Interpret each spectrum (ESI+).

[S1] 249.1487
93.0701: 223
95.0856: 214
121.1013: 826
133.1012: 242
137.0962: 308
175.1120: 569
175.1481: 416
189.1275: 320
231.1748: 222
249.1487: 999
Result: The ion is C15H21O3+. Estimated probability 0.99. tR 9.9 min.
Fragment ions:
93.0701 = C7H9+ (loss of C8H12O3)
95.0856 = C7H11+ (loss of C8H10O3)
175.1120 = C12H15O+ (loss of C3H6O2)
175.1481 = C13H19+ (loss of C2H2O3)
189.1275 = C13H17O+ (loss of C2H4O2)
249.1487 = precursor

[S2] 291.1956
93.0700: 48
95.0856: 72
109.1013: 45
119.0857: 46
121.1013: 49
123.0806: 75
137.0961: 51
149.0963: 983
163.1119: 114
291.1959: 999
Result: The ion is C18H27O3+. May be an in-source fragment. Estimated probability 1.00. tR 10.0 min.
Fragment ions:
93.0700 = C7H9+ (loss of C11H18O3)
95.0856 = C7H11+ (loss of C11H16O3)
109.1013 = C8H13+ (loss of C10H14O3)
119.0857 = C9H11+ (loss of C9H16O3)
149.0963 = C10H13O+ (loss of C8H14O2)
163.1119 = C11H15O+ (loss of C7H12O2)
291.1959 = precursor

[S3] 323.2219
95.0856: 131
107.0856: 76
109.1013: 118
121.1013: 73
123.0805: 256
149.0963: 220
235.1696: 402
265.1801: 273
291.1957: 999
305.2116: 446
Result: The ion is C19H31O4+. Estimated probability 0.99. tR 10.0 min.
Fragment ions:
95.0856 = C7H11+
107.0856 = C8H11+
109.1013 = C8H13+
149.0963 = C10H13O+ (loss of C9H18O3)
235.1696 = C15H23O2+ (loss of C4H8O2)
265.1801 = C16H25O3+ (loss of C3H6O)
291.1957 = C18H27O3+ (loss of CH4O)
305.2116 = C19H29O3+ (loss of H2O)

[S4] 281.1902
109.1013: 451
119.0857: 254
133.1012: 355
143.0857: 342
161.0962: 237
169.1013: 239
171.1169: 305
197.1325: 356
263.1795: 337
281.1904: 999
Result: The ion is C20H25O+. Estimated probability 1.00. tR 10.0 min.
Fragment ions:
109.1013 = C8H13+ (loss of C12H12O)
119.0857 = C9H11+ (loss of C11H14O)
143.0857 = C11H11+ (loss of C9H14O)
161.0962 = C11H13O+ (loss of C9H12)
169.1013 = C13H13+ (loss of C7H12O)
171.1169 = C13H15+ (loss of C7H10O)
197.1325 = C15H17+ (loss of C5H8O)
263.1795 = C20H23+ (loss of H2O)
281.1904 = precursor

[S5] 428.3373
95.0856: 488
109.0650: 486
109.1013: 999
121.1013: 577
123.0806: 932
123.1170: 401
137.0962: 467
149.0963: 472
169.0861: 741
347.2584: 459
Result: The ion is C24H46NO5+. Estimated probability 0.99. tR 10.0 min.
Fragment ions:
95.0856 = C7H11+
109.0650 = C7H9O+
109.1013 = C8H13+
123.1170 = C9H15+
149.0963 = C10H13O+
169.0861 = C9H13O3+
347.2584 = C22H35O3+ (loss of C2H11NO2)

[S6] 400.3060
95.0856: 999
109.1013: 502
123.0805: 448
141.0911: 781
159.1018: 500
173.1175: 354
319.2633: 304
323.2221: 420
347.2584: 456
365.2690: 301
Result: Ion C22H42NO5+, likely [M+NH4]+ of C22H38O5; structure open. Estimated probability 0.93. tR 10.0 min.
Possible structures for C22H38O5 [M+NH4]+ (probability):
CCCC1OC(=O)C(C)=CC(C)C(O)C(C)CC(C)C(=O)C(C)C(O)C1C 0.06
CC1CC2OC2(C)CCCC(C)C(C)C(C)C(=O)C(C)(C)C(O)CC(=O)O1 0.05
something else 0.89
Fragment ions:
95.0856 = C7H11+
109.1013 = C8H13+
141.0911 = C8H13O2+
159.1018 = C8H15O3+
173.1175 = C9H17O3+
319.2633 = C21H35O2+ (loss of CH7NO3)
323.2221 = C19H31O4+ (loss of C3H11NO)
347.2584 = C22H35O3+ (loss of 2 H2O + NH3)
365.2690 = C22H37O4+ (loss of H2O + NH3)

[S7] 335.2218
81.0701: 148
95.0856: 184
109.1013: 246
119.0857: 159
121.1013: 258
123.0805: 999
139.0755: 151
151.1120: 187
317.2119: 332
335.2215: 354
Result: The ion is C20H31O4+. Estimated probability 0.98. tR 10.1 min.
Fragment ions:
81.0701 = C6H9+
95.0856 = C7H11+
109.1013 = C8H13+
119.0857 = C9H11+
139.0755 = C8H11O2+ (loss of C12H20O2)
151.1120 = C10H15O+ (loss of C10H16O3)
317.2119 = C20H29O3+ (loss of H2O)
335.2215 = precursor

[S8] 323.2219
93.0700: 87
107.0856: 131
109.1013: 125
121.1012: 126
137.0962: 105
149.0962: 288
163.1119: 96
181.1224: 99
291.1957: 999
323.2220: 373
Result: The ion is C19H31O4+. Estimated probability 1.00. tR 10.1 min.
Fragment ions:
93.0700 = C7H9+
107.0856 = C8H11+
109.1013 = C8H13+
149.0962 = C10H13O+ (loss of C9H18O3)
163.1119 = C11H15O+ (loss of C8H16O3)
181.1224 = C11H17O2+ (loss of C8H14O2)
291.1957 = C18H27O3+ (loss of CH4O)
323.2220 = precursor

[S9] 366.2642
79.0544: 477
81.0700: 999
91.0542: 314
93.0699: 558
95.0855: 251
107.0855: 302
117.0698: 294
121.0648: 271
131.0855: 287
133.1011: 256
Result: The ion is C21H36NO4+. Estimated probability 1.00. tR 10.1 min.
Fragment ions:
79.0544 = C6H7+
81.0700 = C6H9+
91.0542 = C7H7+
93.0699 = C7H9+
95.0855 = C7H11+
107.0855 = C8H11+
117.0698 = C9H9+
121.0648 = C8H9O+
131.0855 = C10H11+

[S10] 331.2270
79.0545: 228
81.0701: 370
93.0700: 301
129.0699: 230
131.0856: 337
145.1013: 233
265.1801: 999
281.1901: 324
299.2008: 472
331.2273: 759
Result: The ion is C21H31O3+. Estimated probability 1.00. tR 10.1 min.
Fragment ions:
79.0545 = C6H7+
81.0701 = C6H9+
93.0700 = C7H9+
129.0699 = C10H9+
131.0856 = C10H11+
145.1013 = C11H13+ (loss of C10H18O3)
265.1801 = C16H25O3+ (loss of C5H6)
281.1901 = C20H25O+ (loss of CH6O2)
299.2008 = C20H27O2+ (loss of CH4O)
331.2273 = precursor

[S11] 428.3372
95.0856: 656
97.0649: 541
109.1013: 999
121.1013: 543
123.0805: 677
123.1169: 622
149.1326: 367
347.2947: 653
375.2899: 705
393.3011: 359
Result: Ion C24H46NO5+, likely [M+NH4]+ of C24H42O5; structure open. Estimated probability 0.97. tR 10.2 min.
Fragment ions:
95.0856 = C7H11+
97.0649 = C6H9O+
109.1013 = C8H13+
123.1169 = C9H15+
149.1326 = C11H17+
347.2947 = C23H39O2+ (loss of CH7NO3)
375.2899 = C24H39O3+ (loss of 2 H2O + NH3)
393.3011 = C24H41O4+ (loss of H2O + NH3)

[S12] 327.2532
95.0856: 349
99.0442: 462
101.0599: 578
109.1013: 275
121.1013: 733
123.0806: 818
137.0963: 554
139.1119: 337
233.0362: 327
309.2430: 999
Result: Ion C19H35O4+, likely [M+H]+ of C19H34O4; structure open. Estimated probability 0.83. tR 10.2 min.
Fragment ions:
95.0856 = C7H11+
99.0442 = C5H7O2+
101.0599 = C5H9O2+
109.1013 = C8H13+
139.1119 = C9H15O+ (loss of C10H20O3)
309.2430 = C19H33O3+ (loss of H2O)

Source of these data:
Source: Pseudo-nitzschia cuspidata
Instrument: Q Exactive
Method: Q Exactive
Treatment: jasmonic acid
Study: 220420 PcuspJA EnvMetabOrbi
